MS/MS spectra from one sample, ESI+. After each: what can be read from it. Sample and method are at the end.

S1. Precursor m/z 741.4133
{"peaks": [[129.1017,22,"C6H13N2O+"],[159.0861,10],[189.0876,11,"C8H9N6+"],[263.1401,13,"C12H16FN6+"],[326.1681,12,"C16H22F2N3O2+"],[383.1897,10,"C26H24FN2+"],[398.1628,21,"C18H18F2N9+"],[400.2185,16],[469.2343,13],[483.2635,10,"C24H32FN8O2+"],[497.2357,20,"C30H30FN4O2+"],[511.2542,22],[512.2457,12,"C30H31FN5O2+"],[582.3237,18],[610.3156,44,"C34H39FN8O2+•"],[611.3239,21,"C34H40FN8O2+ (loss of C6H11FN2)"],[628.3294,24],[741.4128,100,"precursor"]]}
What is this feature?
Formula C40H50F2N10O2 ([M+H]+), rings plus double bonds: 20. No structure assigned. RT = 3.5 min

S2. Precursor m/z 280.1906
{"peaks": [[108.0802,5,"C7H10N+ (loss of C9H16O3)"],[109.0673,2],[109.0978,4],[110.0630,3],[110.0953,3],[137.0949,5],[148.0756,3],[150.0920,16,"C9H12NO+ (loss of C7H14O2)"],[151.0954,5],[152.1077,7,"C9H14NO+ (loss of C7H12O2)"],[180.0731,2],[194.0817,11,"C10H12NO3+ (loss of C6H14)"],[195.0888,20,"C10H13NO3+•"],[196.0903,2],[224.1276,100,"C12H18NO3+ (loss of C4H8)"],[225.1302,15],[250.1467,3],[280.1891,8,"precursor"]]}
What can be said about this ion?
Likely formula C16H25NO3 ([M+H]+, ion C16H26NO3+). RT = 6.7 min

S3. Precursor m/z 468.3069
{"peaks": [[97.9973,8],[127.1214,8],[154.9422,8],[155.0102,37,"C3H8O5P+"],[162.0608,8],[169.0981,7,"C6H18O3P+"],[173.0222,8],[173.0799,11,"C8H13O4+"],[197.0664,7],[295.1390,7],[296.2878,20],[297.2938,21],[327.2875,100],[328.2953,51],[368.0779,9],[399.7933,8],[416.1660,8],[444.2484,9]]}
Identity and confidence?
lysophosphatidylethanolamine; LPE 17:0; C22H46NO7P; [M+H]+. RT = 6.9 min

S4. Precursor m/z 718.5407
{"peaks": [[86.0944,2],[98.9830,2],[127.1490,2],[184.0732,100],[185.1367,2],[186.0856,3],[194.1123,3],[268.1695,2],[283.2406,5,"C21H31+"],[291.1557,3],[291.1954,2],[325.2729,2],[339.2847,7],[575.5554,3],[577.5136,32],[578.5208,18]]}
What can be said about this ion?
Ion formula C39H77NO8P+; adduct and structure open. Likely class: Glycerophospholipids. RT = 7.9 min

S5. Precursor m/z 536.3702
{"peaks": [[154.9422,8],[173.0295,12],[184.0752,17],[185.0744,8],[189.1110,9,"C9H17O4+"],[207.2056,8],[282.2817,13],[297.1642,9],[305.1416,8],[312.3815,10],[341.3105,9],[350.1466,7],[364.3589,42],[378.2361,9],[391.1213,9],[395.3510,100,"C25H47O3+ (loss of C2H8NO4P)"],[396.3527,27],[486.1879,9]]}
Identity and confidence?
Ion formula C27H55NO7P+; adduct and structure open. Likely class: Glycerophospholipids. RT = 8.2 min

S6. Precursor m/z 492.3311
{"peaks": [[143.0824,3],[159.1166,5,"C12H15+"],[167.0700,2],[173.1323,100,"C13H17+"],[174.1377,13],[185.1318,27,"C14H17+"],[186.1360,2],[255.2097,11,"C19H27+"],[256.2130,2],[322.3475,24],[323.3492,3],[327.2310,9,"C22H31O2+ (loss of C6H15NO4)"],[328.2347,5],[340.3535,12],[363.1732,2]]}
Identity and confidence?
Likely formula C28H42O6 ([M+NH4]+, ion C28H46NO6+). Likely class: Prenol lipids. RT = 8.3 min.
Possible structures for C28H42O6 [M+NH4]+ (probability): CC(=O)OCCOCCOCCOC(=O)C1(C)CCCC2(C)c3ccc(C(C)C)cc3CCC12 (in silico): 16% | not listed: 84%

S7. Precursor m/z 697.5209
{"peaks": [[117.0901,5,"C6H13O2+"],[165.1709,6],[184.0727,100],[221.1101,4],[264.0866,7],[264.2636,11],[283.2903,5],[329.1561,5],[335.2484,4],[337.2710,6,"C19H38NaO3+"],[345.2884,6],[409.2550,5],[514.4541,18],[515.4509,15],[565.2975,4],[623.3779,6],[638.4472,15],[697.5290,6,"precursor"]]}
Annotation?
Ion formula C37H75N2NaO6P+; adduct and structure open. RT = 11.2 min

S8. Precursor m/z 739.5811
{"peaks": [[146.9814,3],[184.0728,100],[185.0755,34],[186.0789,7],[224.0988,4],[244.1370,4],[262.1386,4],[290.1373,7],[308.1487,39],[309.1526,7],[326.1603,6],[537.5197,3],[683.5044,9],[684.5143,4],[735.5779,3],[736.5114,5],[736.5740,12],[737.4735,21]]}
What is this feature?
Not annotated. RT = 11.3 min

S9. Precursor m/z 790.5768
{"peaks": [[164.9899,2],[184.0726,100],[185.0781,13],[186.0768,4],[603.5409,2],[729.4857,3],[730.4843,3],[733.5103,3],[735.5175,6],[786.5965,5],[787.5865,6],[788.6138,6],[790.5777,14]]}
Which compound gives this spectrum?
Lipid: PC O-38:7 (C46H80NO7P, [M+H]+). Only the total of carbons and double bonds is known. RT = 12.3 min

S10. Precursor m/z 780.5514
{"peaks": [[86.0974,5],[146.9822,68,"C2H5NaO4P+"],[164.9926,7,"C2H7NaO5P+"],[184.0738,100],[185.0757,4],[336.1452,10],[575.5073,13,"C40H65NO+•"],[576.5101,6],[577.5187,18],[578.5206,10],[597.4845,43],[598.4919,16,"C33H70NNaO4P+ (loss of C9H10O4)"],[599.5018,19],[600.4990,10,"C38H66NO4+ (loss of C4H14NaO4P)"],[721.4767,33,"C39H71NaO8P+ (loss of C3H9N)"],[722.4782,12],[723.4940,31,"C39H73NaO8P+ (loss of C3H7N)"],[780.5516,48,"precursor"]]}
Identity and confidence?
Ion formula C42H80NNaO8P+; adduct and structure open. Likely class: Glycerophospholipids. RT = 12.4 min

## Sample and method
Organism: Homo sapiens
Instrument: maXis
Study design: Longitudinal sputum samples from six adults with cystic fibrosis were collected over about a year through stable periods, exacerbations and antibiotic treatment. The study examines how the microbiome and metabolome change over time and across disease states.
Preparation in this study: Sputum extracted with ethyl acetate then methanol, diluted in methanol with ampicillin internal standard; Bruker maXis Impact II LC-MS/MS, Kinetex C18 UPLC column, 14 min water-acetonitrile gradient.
Extract: ethyl acetate and methanol
Method: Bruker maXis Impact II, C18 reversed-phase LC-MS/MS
Material: sputum
Clinical group: cystic fibrosis
Study: Longitudinal CF Sputum Samples
Tags: Cystic Fibrosis
MassIVE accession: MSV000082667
